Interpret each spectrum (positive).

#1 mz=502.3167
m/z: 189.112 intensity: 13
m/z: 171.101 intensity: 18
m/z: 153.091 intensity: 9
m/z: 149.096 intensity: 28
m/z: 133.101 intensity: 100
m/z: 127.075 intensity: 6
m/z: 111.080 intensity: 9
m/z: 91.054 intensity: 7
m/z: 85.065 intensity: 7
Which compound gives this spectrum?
[M+NH4]+ of C29H40O6; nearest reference CCCc1ccc(C2OC(C(O)CO)C3OC(c4ccc(CCC)cc4)OC(CCC)C3O2)cc1, or a close isomer. RT 378 s.
Peak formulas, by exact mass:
85.065 C5H9O+
91.054 C7H7+
133.101 C10H13+
149.096 C10H13O+
153.091 C9H13O2+
171.101 C9H15O3+
189.112 C9H17O4+

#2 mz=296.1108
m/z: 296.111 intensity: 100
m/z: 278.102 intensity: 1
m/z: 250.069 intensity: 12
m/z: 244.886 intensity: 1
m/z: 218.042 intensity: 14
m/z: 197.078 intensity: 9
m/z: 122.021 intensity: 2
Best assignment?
C12H19NNaO6+; most likely C12H19NO6 as [M+Na]+. No structure assigned. RT 136 s.
Peak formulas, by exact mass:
122.021 C4H5NNaO2+ loss of C8H14O4
197.078 C8H14NaO4+ loss of C4H5NO2
250.069 C10H13NNaO5+ loss of C2H6O
296.111 C12H19NNaO6+ (precursor)

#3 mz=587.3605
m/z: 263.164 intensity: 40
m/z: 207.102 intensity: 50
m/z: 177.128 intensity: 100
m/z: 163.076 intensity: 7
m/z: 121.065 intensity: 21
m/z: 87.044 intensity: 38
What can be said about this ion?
Level 2: C34H50O8 | [M+H]+ | Cc1cc(CCC(=O)OCCOCCOCCOC(=O)CCc2cc(C)c(O)c(C(C)(C)C)c2)cc(C(C)(C)C)c1O. RT 359 s.
Peak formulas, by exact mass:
87.044 C4H7O2+
121.065 C8H9O+
163.076 C10H11O2+
177.128 C12H17O+
207.102 C12H15O3+
263.164 C16H23O3+

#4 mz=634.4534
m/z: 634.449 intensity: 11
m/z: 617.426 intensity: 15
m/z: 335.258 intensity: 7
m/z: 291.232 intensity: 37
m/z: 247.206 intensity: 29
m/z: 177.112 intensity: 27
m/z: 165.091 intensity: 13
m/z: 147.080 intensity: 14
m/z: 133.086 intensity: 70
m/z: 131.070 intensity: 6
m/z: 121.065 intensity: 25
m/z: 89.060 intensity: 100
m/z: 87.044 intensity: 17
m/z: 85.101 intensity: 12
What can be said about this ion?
Putatively Nonoxynol-9 (C33H60O10, [M+NH4]+): CCCCCCCCCc1ccc(OCCOCCOCCOCCOCCOCCOCCOCCOCCO)cc1. RT 323 s.
Peak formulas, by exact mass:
85.101 C6H13+
87.044 C4H7O2+
89.060 C4H9O2+
121.065 C8H9O+
131.070 C6H11O3+
133.086 C6H13O3+
147.080 C10H11O+
165.091 C10H13O2+
177.112 C8H17O4+
247.206 C17H27O+
291.232 C19H31O2+
335.258 C21H35O3+
617.426 C33H61O10+ loss of NH3
634.449 C33H64NO10+ (precursor)

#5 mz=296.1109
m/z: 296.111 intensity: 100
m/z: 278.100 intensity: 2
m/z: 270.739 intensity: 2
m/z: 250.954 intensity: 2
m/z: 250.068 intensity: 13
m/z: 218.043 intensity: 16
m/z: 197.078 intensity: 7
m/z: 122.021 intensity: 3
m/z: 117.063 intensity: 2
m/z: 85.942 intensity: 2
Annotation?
C12H19NNaO6+; most likely C12H19NO6 as [M+Na]+. No structure assigned. RT 131 s.
Peak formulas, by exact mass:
122.021 C4H5NNaO2+ loss of C8H14O4
197.078 C8H14NaO4+ loss of C4H5NO2
250.068 C10H13NNaO5+ loss of C2H6O
278.100 C12H17NNaO5+ loss of H2O
296.111 C12H19NNaO6+ (precursor)

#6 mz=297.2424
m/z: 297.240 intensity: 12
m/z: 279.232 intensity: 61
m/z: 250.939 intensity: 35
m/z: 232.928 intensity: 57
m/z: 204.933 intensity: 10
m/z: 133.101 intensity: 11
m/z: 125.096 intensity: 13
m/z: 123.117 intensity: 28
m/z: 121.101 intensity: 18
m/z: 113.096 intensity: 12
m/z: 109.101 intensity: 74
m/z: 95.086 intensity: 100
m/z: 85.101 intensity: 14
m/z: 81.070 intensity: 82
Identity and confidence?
Composition C18H33O3+; not identified further. RT 327 s.
Peak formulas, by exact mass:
81.070 C6H9+
85.101 C6H13+
95.086 C7H11+
109.101 C8H13+ loss of C10H20O3
113.096 C7H13O+ loss of C11H20O2
121.101 C9H13+ loss of C9H20O3
123.117 C9H15+ loss of C9H18O3
125.096 C8H13O+ loss of C10H20O2
133.101 C10H13+ loss of C8H20O3
279.232 C18H31O2+ loss of H2O
297.240 C18H33O3+ (precursor)

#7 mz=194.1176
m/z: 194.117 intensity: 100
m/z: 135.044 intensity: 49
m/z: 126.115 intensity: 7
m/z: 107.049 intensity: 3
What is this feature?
Composition C11H16NO2+; not identified further. RT 85 s.
Peak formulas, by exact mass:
107.049 C7H7O+ loss of C4H9NO
135.044 C8H7O2+ loss of C3H9N
194.117 C11H16NO2+ (precursor)

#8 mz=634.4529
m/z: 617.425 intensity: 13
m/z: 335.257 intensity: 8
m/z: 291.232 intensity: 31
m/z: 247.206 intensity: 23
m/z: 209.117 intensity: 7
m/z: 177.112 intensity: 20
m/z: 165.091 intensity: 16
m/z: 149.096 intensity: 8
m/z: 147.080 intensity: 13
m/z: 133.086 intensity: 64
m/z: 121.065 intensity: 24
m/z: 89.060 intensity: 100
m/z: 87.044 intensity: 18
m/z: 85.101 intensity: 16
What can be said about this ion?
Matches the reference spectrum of Nonoxynol-9. Formula C33H60O10, ion [M+NH4]+, structure CCCCCCCCCc1ccc(OCCOCCOCCOCCOCCOCCOCCOCCOCCO)cc1. RT 334 s.
Peak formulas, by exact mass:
85.101 C6H13+
87.044 C4H7O2+
89.060 C4H9O2+
121.065 C8H9O+
133.086 C6H13O3+
147.080 C10H11O+
149.096 C10H13O+
165.091 C10H13O2+
177.112 C8H17O4+
209.117 C12H17O3+
247.206 C17H27O+
291.232 C19H31O2+
335.257 C21H35O3+
617.425 C33H61O10+ loss of NH3

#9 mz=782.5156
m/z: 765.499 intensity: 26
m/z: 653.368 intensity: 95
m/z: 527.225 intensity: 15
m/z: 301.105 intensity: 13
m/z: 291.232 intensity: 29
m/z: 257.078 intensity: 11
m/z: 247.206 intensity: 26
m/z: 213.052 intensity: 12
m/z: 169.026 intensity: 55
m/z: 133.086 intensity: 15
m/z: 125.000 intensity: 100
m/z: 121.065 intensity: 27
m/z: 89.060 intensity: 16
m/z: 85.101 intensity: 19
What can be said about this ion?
C39H77NO12P+; most likely C39H73O12P as [M+NH4]+. No structure assigned. RT 409 s.
Peak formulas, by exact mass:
85.101 C6H13+
89.060 C4H9O2+
121.065 C8H9O+
125.000 C2H6O4P+
133.086 C6H13O3+
169.026 C4H10O5P+
213.052 C6H14O6P+
247.206 C17H27O+
257.078 C8H18O7P+
291.232 C19H31O2+
301.105 C10H22O8P+
527.225 C22H40O12P+
653.368 C31H58O12P+ loss of C8H19N

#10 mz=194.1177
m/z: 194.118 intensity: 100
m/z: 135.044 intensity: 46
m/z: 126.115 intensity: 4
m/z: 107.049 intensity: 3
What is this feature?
Composition C11H16NO2+; not identified further. RT 91 s.
Peak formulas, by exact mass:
107.049 C7H7O+ loss of C4H9NO
135.044 C8H7O2+ loss of C3H9N
194.118 C11H16NO2+ (precursor)

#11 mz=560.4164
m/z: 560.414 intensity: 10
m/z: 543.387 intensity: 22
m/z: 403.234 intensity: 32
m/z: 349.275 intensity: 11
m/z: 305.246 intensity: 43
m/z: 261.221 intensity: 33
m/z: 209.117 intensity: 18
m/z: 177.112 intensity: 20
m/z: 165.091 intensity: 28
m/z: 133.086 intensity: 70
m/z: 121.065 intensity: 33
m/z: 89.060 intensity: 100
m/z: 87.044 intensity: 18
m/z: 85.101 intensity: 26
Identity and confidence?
C30H58NO8+; most likely C30H54O8 as [M+NH4]+. No structure assigned. RT 347 s.
Peak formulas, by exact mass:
85.101 C6H13+
87.044 C4H7O2+
121.065 C8H9O+
165.091 C10H13O2+
209.117 C12H17O3+
261.221 C18H29O+
403.234 C20H35O8+ loss of C10H23N
543.387 C30H55O8+ loss of NH3
560.414 C30H58NO8+ (precursor)

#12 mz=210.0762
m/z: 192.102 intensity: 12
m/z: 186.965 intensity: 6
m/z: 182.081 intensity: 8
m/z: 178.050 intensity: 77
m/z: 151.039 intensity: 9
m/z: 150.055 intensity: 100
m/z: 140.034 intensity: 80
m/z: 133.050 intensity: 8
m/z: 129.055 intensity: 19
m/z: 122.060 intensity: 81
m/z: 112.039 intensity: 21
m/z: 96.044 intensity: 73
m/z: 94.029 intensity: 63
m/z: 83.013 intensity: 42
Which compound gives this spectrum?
Composition C10H12NO4+; not identified further. RT 119 s.
Peak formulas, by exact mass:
83.013 C4H3O2+ loss of C6H9NO2
94.029 C5H4NO+ loss of C5H8O3
96.044 C5H6NO+ loss of C5H6O3
112.039 C5H6NO2+ loss of C5H6O2
122.060 C7H8NO+ loss of C3H4O3
129.055 C6H9O3+ loss of C4H3NO
133.050 C5H9O4+ loss of C5H3N
140.034 C6H6NO3+ loss of C4H6O
150.055 C8H8NO2+ loss of C2H4O2
151.039 C8H7O3+ loss of C2H5NO
178.050 C9H8NO3+ loss of CH4O
182.081 C9H12NO3+ loss of CO

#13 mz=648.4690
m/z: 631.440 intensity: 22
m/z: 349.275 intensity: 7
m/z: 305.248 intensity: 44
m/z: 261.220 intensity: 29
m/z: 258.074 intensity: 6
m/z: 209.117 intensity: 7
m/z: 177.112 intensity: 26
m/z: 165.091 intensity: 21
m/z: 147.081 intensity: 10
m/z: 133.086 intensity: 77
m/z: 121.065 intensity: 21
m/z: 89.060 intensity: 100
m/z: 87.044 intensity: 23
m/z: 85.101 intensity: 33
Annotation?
Level 3: related to the [M+NH4]+ ion of Nonoxynol-9, CCCCCCCCCc1ccc(OCCOCCOCCOCCOCCOCCOCCOCCOCCO)cc1, with +CH2 (+14.0157 Da). 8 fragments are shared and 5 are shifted. Ion C34H66NO10+, neutral C34H62O10. Likely change: one more CH2 (methylated form or homolog). The link is tentative. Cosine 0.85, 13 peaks. RT 344 s.
Peak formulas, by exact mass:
85.101 C6H13+
87.044 C4H7O2+
121.065 C8H9O+
147.081 C10H11O+
165.091 C10H13O2+
209.117 C12H17O3+
261.220 C18H29O+
305.248 C20H33O2+
349.275 C22H37O3+
631.440 C34H63O10+ loss of NH3

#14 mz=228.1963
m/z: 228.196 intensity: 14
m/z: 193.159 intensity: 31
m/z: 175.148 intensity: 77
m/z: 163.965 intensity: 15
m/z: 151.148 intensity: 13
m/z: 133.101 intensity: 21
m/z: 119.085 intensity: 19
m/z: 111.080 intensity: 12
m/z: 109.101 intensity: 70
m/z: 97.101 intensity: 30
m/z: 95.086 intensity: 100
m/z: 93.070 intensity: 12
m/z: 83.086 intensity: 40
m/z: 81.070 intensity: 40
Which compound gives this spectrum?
Composition C13H26NO2+; not identified further. RT 229 s.
Peak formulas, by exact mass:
81.070 C6H9+ loss of C7H17NO2
83.086 C6H11+ loss of C7H15NO2
93.070 C7H9+ loss of C6H17NO2
95.086 C7H11+ loss of C6H15NO2
97.101 C7H13+ loss of C6H13NO2
109.101 C8H13+ loss of C5H13NO2
111.080 C7H11O+ loss of C6H15NO
119.085 C9H11+ loss of C4H15NO2
133.101 C10H13+ loss of C3H13NO2
151.148 C11H19+ loss of C2H7NO2
175.148 C13H19+ loss of 2 H2O + NH3
193.159 C13H21O+ loss of H2O + NH3
228.196 C13H26NO2+ (precursor)

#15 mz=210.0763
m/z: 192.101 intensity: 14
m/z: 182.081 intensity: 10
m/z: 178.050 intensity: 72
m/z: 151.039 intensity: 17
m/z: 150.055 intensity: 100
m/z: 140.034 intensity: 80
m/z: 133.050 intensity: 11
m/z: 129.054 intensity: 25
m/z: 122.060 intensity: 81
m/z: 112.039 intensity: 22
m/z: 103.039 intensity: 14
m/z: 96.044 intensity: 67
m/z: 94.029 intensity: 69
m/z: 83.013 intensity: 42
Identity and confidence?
C10H12NO4+; most likely C10H11NO4 as [M+H]+. No structure assigned. RT 114 s.
Peak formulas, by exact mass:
83.013 C4H3O2+ loss of C6H9NO2
94.029 C5H4NO+ loss of C5H8O3
96.044 C5H6NO+ loss of C5H6O3
103.039 C4H7O3+ loss of C6H5NO
112.039 C5H6NO2+ loss of C5H6O2
122.060 C7H8NO+ loss of C3H4O3
129.054 C6H9O3+ loss of C4H3NO
133.050 C5H9O4+ loss of C5H3N
140.034 C6H6NO3+ loss of C4H6O
150.055 C8H8NO2+ loss of C2H4O2
151.039 C8H7O3+ loss of C2H5NO
178.050 C9H8NO3+ loss of CH4O
182.081 C9H12NO3+ loss of CO

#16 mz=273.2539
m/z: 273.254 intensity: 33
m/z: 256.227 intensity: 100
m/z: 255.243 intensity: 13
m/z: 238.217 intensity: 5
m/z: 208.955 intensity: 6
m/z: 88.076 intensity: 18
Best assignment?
Composition C15H33N2O2+; not identified further. RT 146 s.
Peak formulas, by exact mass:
88.076 C4H10NO+ loss of C11H23NO
238.217 C15H28NO+ loss of H2O + NH3
255.243 C15H31N2O+ loss of H2O
256.227 C15H30NO2+ loss of NH3
273.254 C15H33N2O2+ (precursor)

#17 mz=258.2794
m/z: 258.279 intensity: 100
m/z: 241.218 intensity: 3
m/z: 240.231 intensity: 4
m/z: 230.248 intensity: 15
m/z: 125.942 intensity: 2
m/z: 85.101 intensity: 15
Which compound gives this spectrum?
Composition C16H36NO+; not identified further. RT 307 s.
Peak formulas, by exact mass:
85.101 C6H13+ loss of C10H23NO
230.248 C14H32NO+ loss of C2H4
258.279 C16H36NO+ (precursor)

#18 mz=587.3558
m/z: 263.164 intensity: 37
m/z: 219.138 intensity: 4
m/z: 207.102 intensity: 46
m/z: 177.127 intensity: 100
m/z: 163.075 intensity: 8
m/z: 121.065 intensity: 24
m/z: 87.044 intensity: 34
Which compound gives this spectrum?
C34H50O8, [M+H]+, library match (level 2). SMILES Cc1cc(CCC(=O)OCCOCCOCCOC(=O)CCc2cc(C)c(O)c(C(C)(C)C)c2)cc(C(C)(C)C)c1O. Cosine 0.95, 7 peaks. RT 357 s.
Peak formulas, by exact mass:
87.044 C4H7O2+
121.065 C8H9O+
163.075 C10H11O2+
177.127 C12H17O+
207.102 C12H15O3+
219.138 C14H19O2+
263.164 C16H23O3+

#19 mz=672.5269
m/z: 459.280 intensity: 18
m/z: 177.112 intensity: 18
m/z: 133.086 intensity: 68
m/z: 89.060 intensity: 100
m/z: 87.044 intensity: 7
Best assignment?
C34H74NO11+; most likely C34H70O11 as [M+NH4]+. No structure assigned. RT 392 s.
Chance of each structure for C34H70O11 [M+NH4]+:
CCCCCCCCCCCCCCOCCOCCOCCOCCOCCOCCOCCOCCOCCOCCO 28%
CCCCCCCCCCCCC(C)OCCOCCOCCOCCOCCOCCOCCOCCOCCOCCO (in silico) 5%
not listed 67%
Peak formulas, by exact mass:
87.044 C4H7O2+
89.060 C4H9O2+
133.086 C6H13O3+
177.112 C8H17O4+
459.280 C20H43O11+

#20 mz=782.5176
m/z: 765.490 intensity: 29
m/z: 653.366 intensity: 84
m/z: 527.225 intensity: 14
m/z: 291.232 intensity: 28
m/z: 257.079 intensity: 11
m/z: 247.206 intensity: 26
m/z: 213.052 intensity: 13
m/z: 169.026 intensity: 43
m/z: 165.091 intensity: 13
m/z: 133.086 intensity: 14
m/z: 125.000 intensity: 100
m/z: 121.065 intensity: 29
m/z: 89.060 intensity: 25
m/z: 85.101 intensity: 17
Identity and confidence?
C39H77NO12P+; most likely C39H73O12P as [M+NH4]+. No structure assigned. RT 400 s.
Peak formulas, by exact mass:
85.101 C6H13+
89.060 C4H9O2+
121.065 C8H9O+
125.000 C2H6O4P+
133.086 C6H13O3+
165.091 C10H13O2+
169.026 C4H10O5P+
213.052 C6H14O6P+
247.206 C17H27O+
257.079 C8H18O7P+
291.232 C19H31O2+
527.225 C22H40O12P+
653.366 C31H58O12P+ loss of C8H19N
765.490 C39H74O12P+ loss of NH3

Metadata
Organism: Tunicata
MS platform: Q Exactive
Preparation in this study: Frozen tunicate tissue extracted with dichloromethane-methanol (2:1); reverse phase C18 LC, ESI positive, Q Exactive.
Sample: method: C18 reverse phase, ESI positive, Q Exactive; material: tunicate tissue; extract: dichloromethane-methanol (2:1)
Dataset: IIN OSU South African Tunicate samples curated
